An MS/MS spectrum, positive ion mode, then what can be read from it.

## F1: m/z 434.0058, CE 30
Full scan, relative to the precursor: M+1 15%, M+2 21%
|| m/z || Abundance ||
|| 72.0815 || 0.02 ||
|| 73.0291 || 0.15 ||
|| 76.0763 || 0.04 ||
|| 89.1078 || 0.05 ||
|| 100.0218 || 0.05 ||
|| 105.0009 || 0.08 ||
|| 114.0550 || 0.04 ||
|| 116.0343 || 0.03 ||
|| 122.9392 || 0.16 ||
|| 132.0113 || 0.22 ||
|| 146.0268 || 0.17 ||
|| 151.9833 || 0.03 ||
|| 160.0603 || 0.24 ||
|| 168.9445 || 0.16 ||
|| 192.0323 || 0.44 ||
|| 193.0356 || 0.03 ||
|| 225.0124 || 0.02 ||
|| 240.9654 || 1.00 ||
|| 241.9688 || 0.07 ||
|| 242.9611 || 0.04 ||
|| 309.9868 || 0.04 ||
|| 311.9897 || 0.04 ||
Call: Not annotated. It comes off at 741 s.

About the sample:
Organism or sample type: Mus musculus gut microbiota
Instrument: Thermo Q Exactive Orbitrap
Sample metadata: treatment: 13C-cellulose; method: HILIC positive mode; time: 24 h; material: culture medium of fecal microbiota; dose: 4 g/L; matrix: Media
Study: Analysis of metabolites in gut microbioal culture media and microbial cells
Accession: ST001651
